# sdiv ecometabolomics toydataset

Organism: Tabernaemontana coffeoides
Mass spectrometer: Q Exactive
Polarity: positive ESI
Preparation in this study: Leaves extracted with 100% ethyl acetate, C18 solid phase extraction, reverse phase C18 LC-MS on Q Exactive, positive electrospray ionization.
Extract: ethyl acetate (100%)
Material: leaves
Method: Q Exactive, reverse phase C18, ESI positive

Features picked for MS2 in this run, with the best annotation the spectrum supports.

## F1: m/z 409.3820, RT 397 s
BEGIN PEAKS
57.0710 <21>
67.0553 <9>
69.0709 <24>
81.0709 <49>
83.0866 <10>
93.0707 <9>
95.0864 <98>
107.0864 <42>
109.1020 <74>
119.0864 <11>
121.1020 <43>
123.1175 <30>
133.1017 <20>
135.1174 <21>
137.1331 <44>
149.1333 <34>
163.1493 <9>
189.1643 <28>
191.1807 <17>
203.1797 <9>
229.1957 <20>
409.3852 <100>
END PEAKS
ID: The ion is C30H49+. Confidence 1.00.
Peak formulas, by exact mass: 409.3852: C30H49+ precursor | 229.1957: C17H25+ | 203.1797: C15H23+ | 191.1807: C14H23+ | 189.1643: C14H21+ | 163.1493: C12H19+ | 149.1333: C11H17+ | 137.1331: C10H17+ | 135.1174: C10H15+ | 133.1017: C10H13+ | 123.1175: C9H15+ | 121.1020: C9H13+ | 119.0864: C9H11+ | 109.1020: C8H13+ | 107.0864: C8H11+ | 95.0864: C7H11+ | 93.0707: C7H9+ | 83.0866: C6H11+ | 81.0709: C6H9+ | 69.0709: C5H9+ | 67.0553: C5H7+ | 57.0710: C4H9+

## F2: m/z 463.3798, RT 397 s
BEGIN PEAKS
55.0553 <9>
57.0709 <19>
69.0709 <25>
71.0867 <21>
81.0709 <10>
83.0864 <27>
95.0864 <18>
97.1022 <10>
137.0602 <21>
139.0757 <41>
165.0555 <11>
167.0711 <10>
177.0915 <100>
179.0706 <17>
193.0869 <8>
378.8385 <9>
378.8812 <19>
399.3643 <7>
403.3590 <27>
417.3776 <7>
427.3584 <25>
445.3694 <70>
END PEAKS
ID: The ion is C29H51O4+. Confidence 0.99.
Peak formulas, by exact mass: 445.3694: C29H49O3+ loss of H2O | 427.3584: C29H47O2+ loss of 2 H2O | 417.3776: C28H49O2+ loss of CH2O2 | 403.3590: C27H47O2+ loss of C2H4O2 | 399.3643: C28H47O+ loss of CH2O2 + H2O | 193.0869: C11H13O3+ | 179.0706: C10H11O3+ | 177.0915: C11H13O2+ | 167.0711: C9H11O3+ | 165.0555: C9H9O3+ | 139.0757: C8H11O2+ | 137.0602: C8H9O2+ | 97.1022: C7H13+ | 95.0864: C7H11+ | 83.0864: C6H11+ | 81.0709: C6H9+ | 71.0867: C5H11+ | 69.0709: C5H9+ | 57.0709: C4H9+ | 55.0553: C4H7+

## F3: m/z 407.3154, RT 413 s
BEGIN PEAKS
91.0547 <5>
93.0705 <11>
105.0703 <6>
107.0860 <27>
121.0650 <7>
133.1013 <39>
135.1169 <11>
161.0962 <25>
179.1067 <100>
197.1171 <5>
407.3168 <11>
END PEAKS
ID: Ion C25H43O4+, likely [M+H]+ of C25H42O4; structure open. Confidence 0.91.
Peak formulas, by exact mass: 407.3168: C25H43O4+ precursor | 197.1171: C11H17O3+ | 179.1067: C11H15O2+ | 161.0962: C11H13O+ | 135.1169: C10H15+ | 133.1013: C10H13+ | 121.0650: C8H9O+ | 107.0860: C8H11+ | 105.0703: C8H9+ | 93.0705: C7H9+ | 91.0547: C7H7+
Ranked candidates for C25H42O4 [M+H]+: CCCCCCCCCCCCCC(=O)OC1CC(C)(C)C2=CC(=O)OC2(C)C1 (in silico) 21% | not listed 79%

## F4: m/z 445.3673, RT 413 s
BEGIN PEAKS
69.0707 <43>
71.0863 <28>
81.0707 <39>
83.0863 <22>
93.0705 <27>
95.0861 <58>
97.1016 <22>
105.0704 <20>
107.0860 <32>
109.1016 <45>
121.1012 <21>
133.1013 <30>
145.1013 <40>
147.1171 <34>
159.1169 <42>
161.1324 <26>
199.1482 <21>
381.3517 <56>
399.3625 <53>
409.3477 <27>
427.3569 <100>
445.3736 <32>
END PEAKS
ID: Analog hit: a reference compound | CC(C)CCCC(C)C1CCC2C3CC4OC45CC(O)CCC5(C)C3CCC12C | [M+H]+ | delta +42.0106 | +C2H2O. 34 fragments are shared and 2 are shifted. That gives C29H48O3 ([M+H]+). The link is tentative.
Peak formulas, by exact mass: 445.3736: C29H49O3+ precursor | 427.3569: C29H47O2+ loss of H2O | 409.3477: C29H45O+ loss of 2 H2O | 199.1482: C15H19+ | 161.1324: C12H17+ | 159.1169: C12H15+ | 147.1171: C11H15+ | 145.1013: C11H13+ | 133.1013: C10H13+ | 121.1012: C9H13+ | 109.1016: C8H13+ | 107.0860: C8H11+ | 105.0704: C8H9+ | 97.1016: C7H13+ | 95.0861: C7H11+ | 93.0705: C7H9+ | 83.0863: C6H11+ | 81.0707: C6H9+ | 71.0863: C5H11+ | 69.0707: C5H9+

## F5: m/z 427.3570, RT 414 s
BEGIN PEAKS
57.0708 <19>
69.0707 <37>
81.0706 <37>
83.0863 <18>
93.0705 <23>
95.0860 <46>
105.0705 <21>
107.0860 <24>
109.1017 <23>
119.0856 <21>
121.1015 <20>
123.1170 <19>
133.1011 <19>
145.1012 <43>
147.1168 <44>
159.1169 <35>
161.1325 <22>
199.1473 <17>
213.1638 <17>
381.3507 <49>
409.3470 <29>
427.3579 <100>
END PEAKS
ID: The ion is C29H47O2+. Confidence 0.97.
Peak formulas, by exact mass: 427.3579: C29H47O2+ precursor | 409.3470: C29H45O+ loss of H2O | 381.3507: C28H45+ loss of CH2O2 | 213.1638: C16H21+ | 199.1473: C15H19+ | 161.1325: C12H17+ | 159.1169: C12H15+ | 147.1168: C11H15+ | 145.1012: C11H13+ | 133.1011: C10H13+ | 123.1170: C9H15+ | 121.1015: C9H13+ | 119.0856: C9H11+ | 109.1017: C8H13+ | 107.0860: C8H11+ | 105.0705: C8H9+ | 95.0860: C7H11+ | 93.0705: C7H9+ | 83.0863: C6H11+ | 81.0706: C6H9+ | 69.0707: C5H9+ | 57.0708: C4H9+

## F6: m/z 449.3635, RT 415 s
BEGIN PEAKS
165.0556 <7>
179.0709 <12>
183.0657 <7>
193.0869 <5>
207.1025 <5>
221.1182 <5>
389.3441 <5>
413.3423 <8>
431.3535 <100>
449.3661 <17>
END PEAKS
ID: The ion is C28H49O4+. Confidence 0.98.
Peak formulas, by exact mass: 449.3661: C28H49O4+ precursor | 431.3535: C28H47O3+ loss of H2O | 413.3423: C28H45O2+ loss of 2 H2O | 389.3441: C26H45O2+ loss of C2H4O2 | 221.1182: C13H17O3+ | 207.1025: C12H15O3+ | 193.0869: C11H13O3+ | 183.0657: C9H11O4+ | 179.0709: C10H11O3+ | 165.0556: C9H9O3+
Ranked candidates for C28H48O4 [M+H]+: CC(=O)C1(O)C(C)=C(C)C(=O)C12CCC(CCCC(C)CCCC(C)CCCC(C)C)O2 11% | CCCCCCCCCCCCCCCCCCCCCc1cc(O)cc(O)c1C(=O)O (in silico) 4% | not listed 85%

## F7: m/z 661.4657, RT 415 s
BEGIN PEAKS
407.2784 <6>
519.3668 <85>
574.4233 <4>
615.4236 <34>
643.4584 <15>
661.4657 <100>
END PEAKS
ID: Ion C37H66NaO8+, likely [M+Na]+ of C37H66O8; structure open. Class: Fatty Acyls. Confidence 0.94.
Peak formulas, by exact mass: 661.4657: C37H66NaO8+ precursor | 643.4584: C37H64NaO7+ loss of H2O | 615.4236: C35H60NaO7+ loss of C2H6O
Ranked candidates for C37H66O8 [M+Na]+: CCCCCCCCCCCCCCCC(=O)OCC(O)COC(=O)CC=CCC1C(O)CC(O)C1C=CC(O)CCCCC 10% | Bullatalicin, CCCCCCCCCCC(O)C1CCC(C(O)CCC(O)C2CCC(CCCCCCCC(O)CC3=CC(C)OC3=O)O2)O1 7% | CCCCCCCCCCCCCCCC(=O)OC(CO)COC(=O)CC=CCC1C(O)CC(O)C1C=CC(O)CCCCC 5% | not listed 78%

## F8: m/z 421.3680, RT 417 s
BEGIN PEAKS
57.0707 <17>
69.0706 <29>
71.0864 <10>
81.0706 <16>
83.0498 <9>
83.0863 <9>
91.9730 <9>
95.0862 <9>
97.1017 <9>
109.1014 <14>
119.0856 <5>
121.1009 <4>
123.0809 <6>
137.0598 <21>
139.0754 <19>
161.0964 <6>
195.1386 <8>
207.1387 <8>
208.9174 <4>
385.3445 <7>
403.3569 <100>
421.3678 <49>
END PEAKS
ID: The ion is C27H49O3+. Confidence 0.99.
Peak formulas, by exact mass: 421.3678: C27H49O3+ precursor | 403.3569: C27H47O2+ loss of H2O | 385.3445: C27H45O+ loss of 2 H2O | 207.1387: C13H19O2+ | 195.1386: C12H19O2+ | 161.0964: C11H13O+ | 139.0754: C8H11O2+ | 137.0598: C8H9O2+ | 123.0809: C8H11O+ | 121.1009: C9H13+ | 119.0856: C9H11+ | 109.1014: C8H13+ | 97.1017: C7H13+ | 95.0862: C7H11+ | 83.0863: C6H11+ | 83.0498: C5H7O+ | 81.0706: C6H9+ | 71.0864: C5H11+ | 69.0706: C5H9+ | 57.0707: C4H9+

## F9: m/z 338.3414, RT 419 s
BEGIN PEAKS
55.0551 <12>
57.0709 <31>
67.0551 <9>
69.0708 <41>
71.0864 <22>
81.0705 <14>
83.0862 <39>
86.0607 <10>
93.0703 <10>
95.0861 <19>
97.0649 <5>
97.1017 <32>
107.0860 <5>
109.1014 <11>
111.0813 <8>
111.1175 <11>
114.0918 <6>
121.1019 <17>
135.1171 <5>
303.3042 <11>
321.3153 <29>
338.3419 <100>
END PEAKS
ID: FA 22:1 amide, C22H43NO, [M+H]+ (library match). The chain is known only by its carbons and double bonds.
Peak formulas, by exact mass: 338.3419: C22H44NO+ precursor | 321.3153: C22H41O+ loss of NH3 | 303.3042: C22H39+ loss of H2O + NH3 | 135.1171: C10H15+ | 121.1019: C9H13+ | 114.0918: C6H12NO+ | 111.1175: C8H15+ | 111.0813: C7H11O+ | 109.1014: C8H13+ | 107.0860: C8H11+ | 97.1017: C7H13+ | 97.0649: C6H9O+ | 95.0861: C7H11+ | 93.0703: C7H9+ | 86.0607: C4H8NO+ | 83.0862: C6H11+ | 81.0705: C6H9+ | 71.0864: C5H11+ | 69.0708: C5H9+ | 67.0551: C5H7+ | 57.0709: C4H9+ | 55.0551: C4H7+

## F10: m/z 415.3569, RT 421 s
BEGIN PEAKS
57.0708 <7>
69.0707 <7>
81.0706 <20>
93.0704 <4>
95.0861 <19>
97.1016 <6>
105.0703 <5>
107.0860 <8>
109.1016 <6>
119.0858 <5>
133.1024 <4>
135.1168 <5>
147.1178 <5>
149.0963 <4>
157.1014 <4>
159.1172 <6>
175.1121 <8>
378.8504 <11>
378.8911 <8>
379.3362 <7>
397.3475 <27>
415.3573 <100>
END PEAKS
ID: Ion C28H47O2+, likely [M+H]+ of C28H46O2; structure open. Confidence 0.80.
Peak formulas, by exact mass: 415.3573: C28H47O2+ precursor | 397.3475: C28H45O+ loss of H2O | 379.3362: C28H43+ loss of 2 H2O | 175.1121: C12H15O+ | 159.1172: C12H15+ | 157.1014: C12H13+ | 149.0963: C10H13O+ | 147.1178: C11H15+ | 135.1168: C10H15+ | 133.1024: C10H13+ | 119.0858: C9H11+ | 109.1016: C8H13+ | 107.0860: C8H11+ | 105.0703: C8H9+ | 97.1016: C7H13+ | 95.0861: C7H11+ | 93.0704: C7H9+ | 81.0706: C6H9+ | 69.0707: C5H9+ | 57.0708: C4H9+
Ranked candidates for C28H46O2 [M+H]+: CC(CCCC(C)(C)C)C1CCC2C3C(=O)C=C4CC(O)CCC4(C)C3CCC12C 6% | CC(C)C(C)CCC(C)C1CCC2C3C(C=O)=C4CC(O)CCC4(C)C3CCC12C 6% | CCC(CCCC1CCC2C3C(=O)C=C4CC(O)CCC4(C)C3CCC12C)C(C)C 5% | CC(C)CCCC(C)C1CCC2C3C(=O)C(=CO)C4CCCCC4(C)C3CCC12C 4% | not listed 79%

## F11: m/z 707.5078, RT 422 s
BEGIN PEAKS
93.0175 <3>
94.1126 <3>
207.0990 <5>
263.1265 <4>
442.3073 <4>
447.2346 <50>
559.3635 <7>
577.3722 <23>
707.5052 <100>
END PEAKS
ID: Unassigned.

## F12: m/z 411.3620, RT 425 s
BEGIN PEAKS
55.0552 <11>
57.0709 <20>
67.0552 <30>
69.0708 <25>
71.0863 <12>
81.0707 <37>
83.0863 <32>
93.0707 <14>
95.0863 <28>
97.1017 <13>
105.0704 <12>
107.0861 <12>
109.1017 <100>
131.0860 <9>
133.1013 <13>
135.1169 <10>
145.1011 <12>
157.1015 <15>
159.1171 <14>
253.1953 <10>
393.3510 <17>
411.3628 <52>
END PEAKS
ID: The ion is C29H47O+. Class: Steroids and steroid derivatives. Confidence 1.00.
Peak formulas, by exact mass: 411.3628: C29H47O+ precursor | 393.3510: C29H45+ loss of H2O | 253.1953: C19H25+ | 159.1171: C12H15+ | 157.1015: C12H13+ | 145.1011: C11H13+ | 135.1169: C10H15+ | 133.1013: C10H13+ | 131.0860: C10H11+ | 109.1017: C8H13+ | 107.0861: C8H11+ | 105.0704: C8H9+ | 97.1017: C7H13+ | 95.0863: C7H11+ | 93.0707: C7H9+ | 83.0863: C6H11+ | 81.0707: C6H9+ | 71.0863: C5H11+ | 69.0708: C5H9+ | 67.0552: C5H7+ | 57.0709: C4H9+ | 55.0552: C4H7+
Ranked candidates for C29H46O [M+H]+: 4,4-Dimethylcholesta-8,14,24-trienol, CC(C)=CCCC(C)C1CC=C2C3=C(CCC21C)C1(C)CCC(O)C(C)(C)C1CC3 12% | not listed 88%
